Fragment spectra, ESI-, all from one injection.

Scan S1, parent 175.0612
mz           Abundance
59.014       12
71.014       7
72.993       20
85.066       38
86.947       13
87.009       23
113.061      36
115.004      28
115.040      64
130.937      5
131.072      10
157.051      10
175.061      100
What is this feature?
[M-H]- of C7H12O5. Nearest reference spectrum 2-Isopropylmalic acid, CC(C)C(O)(CC(=O)O)C(=O)O; the fit is partial, so an isomer is as likely. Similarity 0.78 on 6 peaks. Elutes at 86 s. CE 40.
Fragment ions: 175.061 precursor; 157.051 C7H9O4- (loss of H2O); 131.072 C6H11O3- (loss of CO2); 115.040 C5H7O3- (loss of C2H4O2); 113.061 C6H9O2- (loss of CH2O3); 85.066 C5H9O- (loss of C2H2O4); 59.014 C2H3O2- (loss of C5H8O3)

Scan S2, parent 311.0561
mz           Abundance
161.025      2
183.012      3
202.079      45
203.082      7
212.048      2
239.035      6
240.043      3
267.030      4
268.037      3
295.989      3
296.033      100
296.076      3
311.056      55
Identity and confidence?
Likely formula C17H12O6 ([M-H]-, ion C17H11O6-). (p = 0.92). Elutes at 87 s. CE 40.

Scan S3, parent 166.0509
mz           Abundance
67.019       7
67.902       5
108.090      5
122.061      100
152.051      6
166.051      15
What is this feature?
Likely formula C8H9NO3 ([M-H]-, ion C8H8NO3-). (p = 0.98). Elutes at 89 s. CE 40.
Fragment ions: 166.051 precursor; 122.061 C7H8NO- (loss of CO2); 67.019 C4H3O- (loss of C4H5NO2)
Possible structures for C8H9NO3 [M-H]- (probability): 4-Methyl-3-hydroxyanthranilic acid, Cc1ccc(C(=O)O)c(N)c1O, p=0.16; other, p=0.84

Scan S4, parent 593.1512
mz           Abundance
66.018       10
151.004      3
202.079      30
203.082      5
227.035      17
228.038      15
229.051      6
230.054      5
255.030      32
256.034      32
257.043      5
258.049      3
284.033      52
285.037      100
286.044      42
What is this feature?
kaempferol-3-O-rutinoside, C27H30O15, [M-H]-, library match (level 2). SMILES CC1OC(OCC2OC(Oc3c(-c4ccc(O)cc4)oc4cc(O)cc(O)c4c3=O)C(O)C(O)C2O)C(O)C(O)C1O A positional isomer or stereoisomer could give the same spectrum. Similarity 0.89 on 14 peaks. Elutes at 91 s. CE 40.
Fragment ions: 284.033 C15H8O6-•; 229.051 C13H9O4-; 227.035 C13H7O4-

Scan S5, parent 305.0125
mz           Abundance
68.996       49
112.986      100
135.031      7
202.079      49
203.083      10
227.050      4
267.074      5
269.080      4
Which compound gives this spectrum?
Likely formula C6H8O7 ([M+CF3COO]-, ion C8H8F3O9-). Another ion of the same compound would help confirm this. (p = 0.92). Elutes at 92 s. CE 40.
Fragment ions: 112.986 C2F3O2- (loss of C6H8O7); 68.996 CF3-

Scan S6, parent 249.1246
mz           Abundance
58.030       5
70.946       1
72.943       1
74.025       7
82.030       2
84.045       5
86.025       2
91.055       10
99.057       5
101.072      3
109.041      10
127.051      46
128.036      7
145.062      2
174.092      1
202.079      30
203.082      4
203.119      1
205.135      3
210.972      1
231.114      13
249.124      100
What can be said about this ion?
Likely formula C13H18N2O3 ([M-H]-, ion C13H17N2O3-). (p = 0.96). Elutes at 98 s. CE 40.
Fragment ions: 249.124 precursor; 231.114 C13H15N2O2- (loss of H2O); 205.135 C12H17N2O- (loss of CO2); 128.036 C5H6NO3- (loss of C8H11N); 127.051 C5H7N2O2- (loss of C8H10O); 109.041 C5H5N2O- (loss of C8H12O2); 101.072 C4H9N2O- (loss of C9H8O2); 99.057 C4H7N2O- (loss of C9H10O2); 91.055 C7H7- (loss of C6H10N2O3); 86.025 C3H4NO2- (loss of C10H13NO); 84.045 C4H6NO- (loss of C9H11NO2); 74.025 C2H4NO2- (loss of C11H13NO); 58.030 C2H4NO- (loss of C11H13NO2)
Possible structures for C13H18N2O3 [M-H]- (probability): 2-amino-5-oxo-5-(2-phenylethylamino)pentanoic acid, NC(CCC(=O)NCCc1ccccc1)C(=O)O (in silico), p=0.18; 5-amino-5-oxo-2-(2-phenylethylamino)pentanoic acid, NC(=O)CCC(NCCc1ccccc1)C(=O)O, p=0.04; other, p=0.78

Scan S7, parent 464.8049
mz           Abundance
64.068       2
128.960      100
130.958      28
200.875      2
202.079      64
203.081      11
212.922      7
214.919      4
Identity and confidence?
No confident match or formula. Elutes at 100 s. CE 40.

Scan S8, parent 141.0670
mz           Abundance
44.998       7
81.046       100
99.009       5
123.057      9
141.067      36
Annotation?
Ion formula C6H9N2O2-; adduct and structure open. (p = 1.00). Elutes at 102 s. CE 40.
Fragment ions: 141.067 precursor; 123.057 C6H7N2O- (loss of H2O); 81.046 C4H5N2- (loss of C2H4O2); 44.998 CHO2- (loss of C5H8N2)

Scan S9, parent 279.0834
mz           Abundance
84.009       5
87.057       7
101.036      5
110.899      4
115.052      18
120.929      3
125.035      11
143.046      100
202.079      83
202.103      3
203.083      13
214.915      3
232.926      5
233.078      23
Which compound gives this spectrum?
Ion formula C9H15N2O8-; adduct and structure open. Another ion of the same compound would help confirm this. (p = 0.96). Elutes at 103 s. CE 40.
Fragment ions: 233.078 C8H13N2O6- (loss of CH2O2); 143.046 C5H7N2O3- (loss of C4H8O5); 125.035 C5H5N2O2- (loss of C4H10O6); 115.052 C4H7N2O2- (loss of C5H8O6); 101.036 C3H5N2O2- (loss of C6H10O6); 87.057 C3H7N2O- (loss of C6H8O7); 84.009 C3H2NO2- (loss of C6H13NO6)

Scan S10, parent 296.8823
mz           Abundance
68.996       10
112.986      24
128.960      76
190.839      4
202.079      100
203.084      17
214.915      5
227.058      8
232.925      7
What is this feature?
Unassigned. Elutes at 104 s. CE 40.

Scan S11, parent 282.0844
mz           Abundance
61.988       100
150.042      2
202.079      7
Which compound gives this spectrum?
Ion formula C10H12N5O5-; adduct and structure open. (p = 0.92). Elutes at 107 s. CE 40.

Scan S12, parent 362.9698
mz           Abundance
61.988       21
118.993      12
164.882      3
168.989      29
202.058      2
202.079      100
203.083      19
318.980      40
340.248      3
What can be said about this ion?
Not annotated. Elutes at 108 s. CE 40.

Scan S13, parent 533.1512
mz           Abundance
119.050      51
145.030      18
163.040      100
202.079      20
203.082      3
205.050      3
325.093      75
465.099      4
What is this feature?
Ion formula C22H29O15-; adduct and structure open. (p = 0.99). Elutes at 108 s. CE 40.
Fragment ions: 325.093 C15H17O8-; 163.040 C9H7O3-; 145.030 C9H5O2-; 119.050 C8H7O-

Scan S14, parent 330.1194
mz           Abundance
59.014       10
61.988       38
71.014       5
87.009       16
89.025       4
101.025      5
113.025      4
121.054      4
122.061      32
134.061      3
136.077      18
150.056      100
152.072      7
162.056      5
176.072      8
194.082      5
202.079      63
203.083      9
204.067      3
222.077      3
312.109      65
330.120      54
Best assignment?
Ion formula C14H20NO8-; adduct and structure open. Likely class: Pyridines and derivatives. (p = 1.00). Elutes at 108 s. CE 40.
Fragment ions: 330.120 precursor; 312.109 C14H18NO7- (loss of H2O); 194.082 C10H12NO3- (loss of C4H8O5); 176.072 C10H10NO2- (loss of C4H10O6); 162.056 C9H8NO2- (loss of C5H12O6); 152.072 C8H10NO2- (loss of C6H10O6); 150.056 C8H8NO2- (loss of C6H12O6); 136.077 C8H10NO- (loss of C6H10O7); 122.061 C7H8NO-; 101.025 C4H5O3-; 87.009 C3H3O3-; 71.014 C3H3O2-; 59.014 C2H3O2-

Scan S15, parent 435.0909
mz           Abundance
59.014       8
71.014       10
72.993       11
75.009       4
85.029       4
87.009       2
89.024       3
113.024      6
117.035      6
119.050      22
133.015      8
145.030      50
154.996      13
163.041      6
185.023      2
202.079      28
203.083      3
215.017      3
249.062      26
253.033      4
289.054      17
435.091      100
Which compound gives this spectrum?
Likely formula C18H22O11 ([M+Na-2H]-, ion C18H20NaO11-). Another ion of the same compound would help confirm this. (p = 0.93). Elutes at 109 s. CE 40.
Fragment ions: 435.091 precursor; 289.054 C9H14NaO9- (loss of C9H6O2); 253.033 C9H10NaO7- (loss of C9H10O4); 249.062 C9H13O8- (loss of C9H7NaO3); 215.017 C6H8NaO7-; 185.023 C9H6NaO3-; 163.041 C9H7O3-; 154.996 C4H4NaO5-; 145.030 C9H5O2-; 133.015 C4H5O5-; 119.050 C8H7O-; 117.035 C8H5O-; 113.024 C5H5O3-; 89.024 C3H5O3-; 87.009 C3H3O3-; 85.029 C4H5O2-; 75.009 C2H3O3-; 72.993 C2HO3-; 71.014 C3H3O2-; 59.014 C2H3O2-

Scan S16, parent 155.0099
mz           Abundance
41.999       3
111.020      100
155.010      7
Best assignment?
Likely formula C5H4N2O4 ([M-H]-, ion C5H3N2O4-). (p = 0.99). Elutes at 109 s. CE 40.
Fragment ions: 155.010 precursor; 111.020 C4H3N2O2- (loss of CO2)
Possible structures for C5H4N2O4 [M-H]- (probability): Orotic acid, O=C(O)c1cc(O)nc(O)n1, p=0.36; other, p=0.64

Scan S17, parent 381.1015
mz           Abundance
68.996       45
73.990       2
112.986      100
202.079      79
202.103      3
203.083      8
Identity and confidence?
Ion formula C12H22NaO12-; adduct and structure open. Another ion of the same compound would help confirm this. (p = 0.97). Elutes at 110 s. CE 40.
Fragment ions: 112.986 C2H2NaO4-; 68.996 CH2NaO2-

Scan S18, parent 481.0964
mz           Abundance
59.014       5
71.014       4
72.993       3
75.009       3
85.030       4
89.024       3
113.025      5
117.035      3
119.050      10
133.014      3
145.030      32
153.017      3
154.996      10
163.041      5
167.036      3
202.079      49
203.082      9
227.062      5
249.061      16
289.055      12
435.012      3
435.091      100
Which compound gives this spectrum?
Ion formula C19H22NaO13-; adduct and structure open. Another ion of the same compound would help confirm this. (p = 0.98). Elutes at 110 s. CE 40.
Fragment ions: 435.091 C18H20NaO11- (loss of CH2O2); 289.055 C9H14NaO9- (loss of C10H8O4); 249.061 C9H13O8-; 163.041 C9H7O3-; 154.996 C4H4NaO5-; 145.030 C9H5O2-; 119.050 C8H7O-; 113.025 C5H5O3-; 85.030 C4H5O2-; 71.014 C3H3O2-; 59.014 C2H3O2-

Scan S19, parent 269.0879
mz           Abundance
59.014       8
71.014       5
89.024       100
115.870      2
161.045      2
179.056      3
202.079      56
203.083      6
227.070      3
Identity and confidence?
Ion formula C9H17O9-; adduct and structure open. (p = 0.99). Elutes at 111 s. CE 40.
Fragment ions: 89.024 C3H5O3- (loss of C6H12O6); 71.014 C3H3O2- (loss of C6H14O7); 59.014 C2H3O2-

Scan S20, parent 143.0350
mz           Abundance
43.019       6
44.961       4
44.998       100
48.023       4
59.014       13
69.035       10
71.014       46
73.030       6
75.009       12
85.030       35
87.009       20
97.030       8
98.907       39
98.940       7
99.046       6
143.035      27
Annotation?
Ion formula C6H7O4-; adduct and structure open. (p = 0.96). Elutes at 112 s. CE 40.
Fragment ions: 143.035 precursor; 99.046 C5H7O2- (loss of CO2); 97.030 C5H5O2- (loss of CH2O2); 87.009 C3H3O3- (loss of C3H4O); 85.030 C4H5O2- (loss of C2H2O2); 75.009 C2H3O3- (loss of C4H4O); 73.030 C3H5O2- (loss of C3H2O2); 71.014 C3H3O2- (loss of C3H4O2); 69.035 C4H5O- (loss of C2H2O3); 59.014 C2H3O2- (loss of C4H4O2); 44.998 CHO2- (loss of C5H6O2); 43.019 C2H3O- (loss of C4H4O3)

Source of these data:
MS platform: Thermo Orbitrap Exploris 240
Run type: pooled QC
Sample metadata: material: Plant; tissue factor: Pooled Sample; chromatography: HILIC; Acquity BEH (50 mm length × 2.1 mm i.d. 1.7 µm particle size); treatment factor: No Treatment
Study: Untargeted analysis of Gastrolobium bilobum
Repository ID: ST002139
